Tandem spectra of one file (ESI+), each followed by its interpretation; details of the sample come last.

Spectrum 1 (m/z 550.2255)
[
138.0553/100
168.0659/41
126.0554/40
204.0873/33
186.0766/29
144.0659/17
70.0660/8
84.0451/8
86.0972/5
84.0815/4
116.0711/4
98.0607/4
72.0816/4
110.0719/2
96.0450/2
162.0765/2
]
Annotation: Ion formula C22H36N3O13+; adduct and structure open. tR 548 s.
Ranked candidates: (NAG)(NAM)-A, CC(=O)NC1C(OC2C(CO)OC(O)C(NC(C)=O)C2OC(C)C(=O)NC(C)C(=O)O)OC(CO)C(O)C1O as [M+H-H2O]+, p=30% | (NAG)(anNAM)-A, CC(=O)NC1C(OC2C3COC(O3)C(NC(C)=O)C2OC(C)C(=O)NC(C)C(=O)O)OC(CO)C(O)C1O as [M+H]+, p=10% | not listed, p=60%
Fragment ions: 70.0660 C4H8N+ | 72.0816 C4H10N+ | 84.0451 C4H6NO+ | 84.0815 C5H10N+ | 86.0972 C5H12N+ | 98.0607 C5H8NO+ | 116.0711 C5H10NO2+ | 126.0554 C6H8NO2+ | 138.0553 C7H8NO2+ | 144.0659 C6H10NO3+ | 168.0659 C8H10NO3+ | 186.0766 C8H12NO4+ | 204.0873 C8H14NO5+

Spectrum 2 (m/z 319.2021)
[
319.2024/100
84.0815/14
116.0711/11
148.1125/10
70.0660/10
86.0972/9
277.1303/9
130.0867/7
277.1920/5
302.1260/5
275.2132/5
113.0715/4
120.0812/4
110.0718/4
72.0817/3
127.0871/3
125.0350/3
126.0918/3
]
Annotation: Best formula C18H26N2O3 as [M+H]+; not identified further. tR 549 s.
Fragment ions: 70.0660 C4H8N+ | 72.0817 C4H10N+ | 84.0815 C5H10N+ | 86.0972 C5H12N+ | 113.0715 C5H9N2O+ | 116.0711 C5H10NO2+ | 120.0812 C8H10N+ | 125.0350 C5H5N2O2+ | 126.0918 C7H12NO+ | 127.0871 C6H11N2O+ | 130.0867 C6H12NO2+ | 148.1125 C10H14N+ | 275.2132 C17H27N2O+ | 277.1920 C16H25N2O2+ | 319.2024 C18H27N2O3+ precursor

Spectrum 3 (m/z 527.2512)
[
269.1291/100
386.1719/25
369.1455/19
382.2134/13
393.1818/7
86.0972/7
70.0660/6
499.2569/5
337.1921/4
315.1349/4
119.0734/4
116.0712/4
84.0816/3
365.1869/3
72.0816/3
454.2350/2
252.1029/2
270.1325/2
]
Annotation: Likely formula C27H34N4O7 ([M+H]+, ion C27H35N4O7+). Likely class: Carboxylic acids and derivatives. tR 552 s.
Fragment ions: 70.0660 C4H8N+ | 86.0972 C5H12N+ | 269.1291 C16H17N2O2+ | 315.1349 C17H19N2O4+ | 337.1921 C21H25N2O2+ | 369.1455 C20H21N2O5+ | 382.2134 C22H28N3O3+ | 386.1719 C20H24N3O5+ | 393.1818 C23H25N2O4+ | 499.2569 C26H35N4O6+

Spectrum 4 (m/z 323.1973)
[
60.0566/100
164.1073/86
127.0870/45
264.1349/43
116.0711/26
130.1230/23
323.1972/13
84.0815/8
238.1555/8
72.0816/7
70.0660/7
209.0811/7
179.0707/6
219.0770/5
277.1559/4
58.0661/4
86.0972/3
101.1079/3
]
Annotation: Ion formula C17H27N2O4+; adduct and structure open. tR 558 s.
Fragment ions: 70.0660 C4H8N+ | 72.0816 C4H10N+ | 84.0815 C5H10N+ | 116.0711 C5H10NO2+ | 127.0870 C6H11N2O+ | 130.1230 C7H16NO+ | 164.1073 C10H14NO+ | 179.0707 C10H11O3+ | 209.0811 C11H13O4+ | 277.1559 C15H21N2O3+ | 323.1972 C17H27N2O4+ precursor

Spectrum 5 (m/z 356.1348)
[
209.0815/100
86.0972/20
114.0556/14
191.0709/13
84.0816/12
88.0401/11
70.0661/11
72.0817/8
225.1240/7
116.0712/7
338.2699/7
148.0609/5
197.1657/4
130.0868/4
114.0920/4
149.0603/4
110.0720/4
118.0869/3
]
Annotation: Likely formula C16H21NO8 ([M+H]+, ion C16H22NO8+). tR 558 s.
Fragment ions: 70.0661 C4H8N+ | 72.0817 C4H10N+ | 84.0816 C5H10N+ | 86.0972 C5H12N+ | 88.0401 C3H6NO2+ | 114.0556 C5H8NO2+ | 116.0712 C5H10NO2+ | 130.0868 C6H12NO2+ | 148.0609 C5H10NO4+ | 191.0709 C11H11O3+ | 209.0815 C11H13O4+

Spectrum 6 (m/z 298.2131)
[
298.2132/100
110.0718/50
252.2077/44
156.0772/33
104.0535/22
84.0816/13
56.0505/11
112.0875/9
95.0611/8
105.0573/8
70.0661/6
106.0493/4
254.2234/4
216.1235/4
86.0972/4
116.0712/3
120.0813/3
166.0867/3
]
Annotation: Level 3: related to the [M+H]+ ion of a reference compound, CCCCCCCCC(=O)NC(Cc1c[nH]cn1)C(=O)O, with +H2 (+2.0157 Da). Ion C15H28N3O3+, neutral C15H27N3O3. The scaffold is a hypothesis. tR 558 s.
Fragment ions: 56.0505 C3H6N+ | 70.0661 C4H8N+ | 84.0816 C5H10N+ | 86.0972 C5H12N+ | 95.0611 C5H7N2+ | 110.0718 C5H8N3+ | 112.0875 C5H10N3+ | 116.0712 C5H10NO2+ | 120.0813 C8H10N+ | 156.0772 C6H10N3O2+ | 252.2077 C14H26N3O+ | 254.2234 C14H28N3O+ | 298.2132 C15H28N3O3+ precursor

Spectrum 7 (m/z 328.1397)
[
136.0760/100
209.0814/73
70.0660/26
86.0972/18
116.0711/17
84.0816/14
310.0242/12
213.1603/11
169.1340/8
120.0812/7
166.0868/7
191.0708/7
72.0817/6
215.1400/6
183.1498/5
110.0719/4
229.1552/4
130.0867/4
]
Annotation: Ion formula C15H22NO7+; adduct and structure open. tR 558 s.
Fragment ions: 70.0660 C4H8N+ | 72.0817 C4H10N+ | 84.0816 C5H10N+ | 86.0972 C5H12N+ | 116.0711 C5H10NO2+ | 120.0812 C8H10N+ | 130.0867 C6H12NO2+ | 136.0760 C8H10NO+ | 166.0868 C9H12NO2+ | 191.0708 C11H11O3+ | 209.0814 C11H13O4+

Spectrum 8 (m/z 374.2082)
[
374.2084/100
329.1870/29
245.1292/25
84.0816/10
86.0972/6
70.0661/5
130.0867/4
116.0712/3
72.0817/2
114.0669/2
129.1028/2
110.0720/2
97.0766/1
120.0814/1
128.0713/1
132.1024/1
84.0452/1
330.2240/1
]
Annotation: Best ion formula, uncertain: C20H28N3O4+. tR 558 s.
Fragment ions: 70.0661 C4H8N+ | 72.0817 C4H10N+ | 84.0816 C5H10N+ | 86.0972 C5H12N+ | 97.0766 C5H9N2+ | 110.0720 C5H8N3+ | 114.0669 C4H8N3O+ | 116.0712 C5H10NO2+ | 120.0814 C8H10N+ | 128.0713 C6H10NO2+ | 129.1028 C6H13N2O+ | 130.0867 C6H12NO2+ | 245.1292 C14H17N2O2+ | 329.1870 C19H25N2O3+ | 374.2084 C20H28N3O4+ precursor

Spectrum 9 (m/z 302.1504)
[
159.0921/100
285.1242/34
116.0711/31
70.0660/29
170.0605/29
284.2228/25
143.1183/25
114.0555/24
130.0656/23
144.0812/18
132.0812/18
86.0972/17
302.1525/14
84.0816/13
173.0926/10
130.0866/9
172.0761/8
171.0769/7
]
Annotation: Ion formula C16H20N3O3+; adduct and structure open. tR 559 s.
Fragment ions: 70.0660 C4H8N+ | 84.0816 C5H10N+ | 86.0972 C5H12N+ | 114.0555 C5H8NO2+ | 116.0711 C5H10NO2+ | 130.0656 C9H8N+ | 130.0866 C6H12NO2+ | 132.0812 C9H10N+ | 143.1183 C7H15N2O+ | 144.0812 C10H10N+ | 159.0921 C10H11N2+ | 170.0605 C11H8NO+ | 171.0769 C7H11N2O3+ | 172.0761 C11H10NO+ | 173.0926 C7H13N2O3+ | 285.1242 C16H17N2O3+ | 302.1525 C16H20N3O3+ precursor

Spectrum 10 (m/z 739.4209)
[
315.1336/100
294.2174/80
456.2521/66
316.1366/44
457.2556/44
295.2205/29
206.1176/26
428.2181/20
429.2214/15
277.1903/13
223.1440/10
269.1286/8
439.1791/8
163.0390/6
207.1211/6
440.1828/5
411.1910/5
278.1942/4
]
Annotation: Best formula C40H51FN10O3 as [M+H]+; not identified further. tR 563 s.
Fragment ions: 411.1910 C19H23N8O3+ | 428.2181 C19H26N9O3+

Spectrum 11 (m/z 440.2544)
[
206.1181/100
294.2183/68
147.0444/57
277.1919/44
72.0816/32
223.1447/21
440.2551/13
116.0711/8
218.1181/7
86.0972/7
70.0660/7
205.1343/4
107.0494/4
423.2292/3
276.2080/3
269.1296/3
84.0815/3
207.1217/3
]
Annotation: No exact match. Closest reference: Dicoumaroyl Spermidine, O=C(C=Cc1ccc(O)cc1)NCCCCNCCCNC(=O)C=Cc1ccc(O)cc1 ([M+H]+ 438.2387), shifted by +2.0157 (+H2). That gives C25H33N3O4 ([M+H]+). Treat the relationship as a lead only. tR 563 s.
Fragment ions: 72.0816 C4H10N+ | 147.0444 C9H7O2+ | 205.1343 C12H17N2O+ | 206.1181 C12H16NO2+ | 223.1447 C12H19N2O2+ | 276.2080 C16H26N3O+ | 277.1919 C16H25N2O2+ | 294.2183 C16H28N3O2+ | 440.2551 C25H34N3O4+ precursor

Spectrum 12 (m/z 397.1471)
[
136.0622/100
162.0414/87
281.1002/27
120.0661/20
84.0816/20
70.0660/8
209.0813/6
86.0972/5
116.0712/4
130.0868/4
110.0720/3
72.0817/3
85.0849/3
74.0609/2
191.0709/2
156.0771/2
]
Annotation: Likely formula C15H20N6O7 ([M+H]+, ion C15H21N6O7+). tR 566 s.
Ranked candidates for C15H20N6O7 [M+H]+: CC(O)C(NC(=O)Nc1ncnc2c1ncn2C1CC(O)C(CO)O1)C(=O)O (in silico), p=22% | not listed, p=78%
Fragment ions: 70.0660 C4H8N+ | 84.0816 C5H10N+ | 86.0972 C5H12N+ | 116.0712 C5H10NO2+ | 120.0661 C4H10NO3+ | 136.0622 C5H6N5+ | 209.0813 C11H13O4+ | 281.1002 C10H13N6O4+

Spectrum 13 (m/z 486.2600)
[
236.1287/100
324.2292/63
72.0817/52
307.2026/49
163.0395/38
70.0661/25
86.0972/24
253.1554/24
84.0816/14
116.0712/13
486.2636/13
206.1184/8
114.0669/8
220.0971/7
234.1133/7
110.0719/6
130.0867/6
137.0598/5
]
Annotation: Likely formula C26H35N3O6 ([M+H]+, ion C26H36N3O6+). tR 567 s.
Fragment ions: 70.0661 C4H8N+ | 72.0817 C4H10N+ | 84.0816 C5H10N+ | 86.0972 C5H12N+ | 110.0719 C5H8N3+ | 114.0669 C4H8N3O+ | 116.0712 C5H10NO2+ | 130.0867 C6H12NO2+ | 137.0598 C8H9O2+ | 163.0395 C9H7O3+ | 206.1184 C12H16NO2+ | 220.0971 C12H14NO3+ | 234.1133 C13H16NO3+ | 236.1287 C13H18NO3+ | 253.1554 C13H21N2O3+ | 307.2026 C17H27N2O3+ | 324.2292 C17H30N3O3+ | 486.2636 C26H36N3O6+ precursor

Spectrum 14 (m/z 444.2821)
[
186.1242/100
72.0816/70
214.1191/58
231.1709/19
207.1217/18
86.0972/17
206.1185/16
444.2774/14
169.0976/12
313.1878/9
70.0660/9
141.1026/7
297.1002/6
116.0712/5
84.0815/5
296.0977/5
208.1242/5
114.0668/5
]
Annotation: Likely formula C20H37N5O6 ([M+H]+, ion C20H38N5O6+). tR 567 s.
Fragment ions: 70.0660 C4H8N+ | 72.0816 C4H10N+ | 84.0815 C5H10N+ | 86.0972 C5H12N+ | 114.0668 C4H8N3O+ | 116.0712 C5H10NO2+ | 141.1026 C7H13N2O+ | 169.0976 C8H13N2O2+ | 186.1242 C8H16N3O2+ | 206.1185 C12H16NO2+ | 214.1191 C9H16N3O3+ | 231.1709 C11H23N2O3+ | 313.1878 C14H25N4O4+

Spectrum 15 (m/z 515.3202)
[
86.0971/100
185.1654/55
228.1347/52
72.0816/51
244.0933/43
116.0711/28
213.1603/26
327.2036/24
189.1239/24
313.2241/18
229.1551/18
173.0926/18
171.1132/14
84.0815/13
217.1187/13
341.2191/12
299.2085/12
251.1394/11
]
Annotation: Likely formula C23H42N6O7 ([M+H]+, ion C23H43N6O7+). Likely class: Polypeptides. tR 568 s.
Fragment ions: 72.0816 C4H10N+ | 84.0815 C5H10N+ | 86.0971 C5H12N+ | 116.0711 C5H10NO2+ | 171.1132 C8H15N2O2+ | 173.0926 C7H13N2O3+ | 185.1654 C10H21N2O+ | 189.1239 C8H17N2O3+ | 213.1603 C11H21N2O2+ | 217.1187 C9H17N2O4+ | 228.1347 C10H18N3O3+ | 229.1551 C11H21N2O3+ | 244.0933 C9H14N3O5+ | 251.1394 C13H19N2O3+ | 299.2085 C14H27N4O3+ | 313.2241 C15H29N4O3+ | 327.2036 C15H27N4O4+ | 341.2191 C16H29N4O4+

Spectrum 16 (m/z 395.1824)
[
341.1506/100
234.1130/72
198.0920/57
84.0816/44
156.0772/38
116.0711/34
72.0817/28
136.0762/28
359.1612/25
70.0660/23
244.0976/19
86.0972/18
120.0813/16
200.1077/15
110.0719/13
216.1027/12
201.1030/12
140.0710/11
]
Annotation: Ion formula C19H27N2O7+; adduct and structure open. Likely class: Carboxylic acids and derivatives. tR 569 s.
Fragment ions: 70.0660 C4H8N+ | 72.0817 C4H10N+ | 84.0816 C5H10N+ | 86.0972 C5H12N+ | 116.0711 C5H10NO2+ | 120.0813 C8H10N+ | 136.0762 C8H10NO+ | 140.0710 C7H10NO2+ | 198.0920 C13H12NO+ | 200.1077 C13H14NO+ | 201.1030 C12H13N2O+ | 216.1027 C13H14NO2+ | 234.1130 C13H16NO3+ | 244.0976 C14H14NO3+ | 341.1506 C19H21N2O4+ | 359.1612 C19H23N2O5+

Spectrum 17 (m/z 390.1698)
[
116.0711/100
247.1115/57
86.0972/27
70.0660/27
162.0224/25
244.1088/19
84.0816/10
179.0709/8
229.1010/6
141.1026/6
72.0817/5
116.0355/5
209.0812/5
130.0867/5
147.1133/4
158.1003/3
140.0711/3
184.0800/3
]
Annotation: Likely formula C16H27N3O6S ([M+H]+, ion C16H28N3O6S+). Likely class: Carboxylic acids and derivatives. tR 571 s.
Fragment ions: 70.0660 C4H8N+ | 72.0817 C4H10N+ | 84.0816 C5H10N+ | 86.0972 C5H12N+ | 116.0355 C4H6NO3+ | 116.0711 C5H10NO2+ | 130.0867 C6H12NO2+ | 141.1026 C7H13N2O+ | 162.0224 C5H8NO3S+ | 179.0709 C10H11O3+ | 209.0812 C11H13O4+ | 229.1010 C10H17N2O2S+ | 244.1088 C13H14N3O2+ | 247.1115 C10H19N2O3S+

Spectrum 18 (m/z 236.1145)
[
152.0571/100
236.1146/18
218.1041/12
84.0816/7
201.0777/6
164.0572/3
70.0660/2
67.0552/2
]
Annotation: Likely formula C10H13N5O2 ([M+H]+, ion C10H14N5O2+). Likely class: Imidazopyrimidines. tR 572 s.
Fragment ions: 84.0816 C5H10N+ | 152.0571 C5H6N5O+ | 201.0777 C10H9N4O+ | 218.1041 C10H12N5O+ | 236.1146 C10H14N5O2+ precursor

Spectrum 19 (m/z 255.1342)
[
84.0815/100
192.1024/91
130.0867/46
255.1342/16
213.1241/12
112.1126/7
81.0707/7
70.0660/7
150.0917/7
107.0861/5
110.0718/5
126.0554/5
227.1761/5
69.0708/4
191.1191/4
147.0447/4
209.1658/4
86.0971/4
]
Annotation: Likely formula C12H18N2O4 ([M+H]+, ion C12H19N2O4+). tR 572 s.
Ranked candidates for C12H18N2O4 [M+H]+: Pyridosine, Cc1cc(=O)c(O)cn1CCCCC(N)C(=O)O, p=18% | 6-(2-acetyl-3-hydroxypyrrol-1-yl)-2-aminohexanoic acid, CC(=O)c1c(O)ccn1CCCCC(N)C(=O)O, p=3% | not listed, p=79%
Fragment ions: 69.0708 C5H9+ | 70.0660 C4H8N+ | 81.0707 C6H9+ | 84.0815 C5H10N+ | 107.0861 C8H11+ | 112.1126 C7H14N+ | 126.0554 C6H8NO2+ | 130.0867 C6H12NO2+ | 147.0447 C9H7O2+ | 150.0917 C9H12NO+ | 191.1191 C11H15N2O+ | 192.1024 C11H14NO2+ | 213.1241 C10H17N2O3+ | 255.1342 C12H19N2O4+ precursor

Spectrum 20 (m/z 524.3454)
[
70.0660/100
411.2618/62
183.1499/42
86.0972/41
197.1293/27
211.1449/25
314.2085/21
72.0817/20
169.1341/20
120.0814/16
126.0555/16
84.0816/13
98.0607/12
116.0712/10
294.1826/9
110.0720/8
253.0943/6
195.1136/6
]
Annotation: Likely formula C26H45N5O6 ([M+H]+, ion C26H46N5O6+). tR 574 s.
Fragment ions: 70.0660 C4H8N+ | 72.0817 C4H10N+ | 84.0816 C5H10N+ | 86.0972 C5H12N+ | 98.0607 C5H8NO+ | 110.0720 C5H8N3+ | 116.0712 C5H10NO2+ | 120.0814 C8H10N+ | 126.0555 C6H8NO2+ | 169.1341 C9H17N2O+ | 183.1499 C10H19N2O+ | 195.1136 C10H15N2O2+ | 197.1293 C10H17N2O2+ | 211.1449 C11H19N2O2+ | 253.0943 C10H13N4O4+ | 294.1826 C15H24N3O3+ | 314.2085 C15H28N3O4+ | 411.2618 C20H35N4O5+

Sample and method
Source: Mus musculus
MS platform: Q-Exactive
Preparation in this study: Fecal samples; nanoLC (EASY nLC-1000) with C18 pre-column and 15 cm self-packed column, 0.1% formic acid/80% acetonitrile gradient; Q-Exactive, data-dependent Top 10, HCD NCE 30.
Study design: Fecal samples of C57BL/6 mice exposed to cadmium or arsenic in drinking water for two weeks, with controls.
Medium: drinking water
Strain: C57BL/6
Material: feces
Method: nanoLC Q-Exactive positive DDA
Time: 2 weeks exposure
Data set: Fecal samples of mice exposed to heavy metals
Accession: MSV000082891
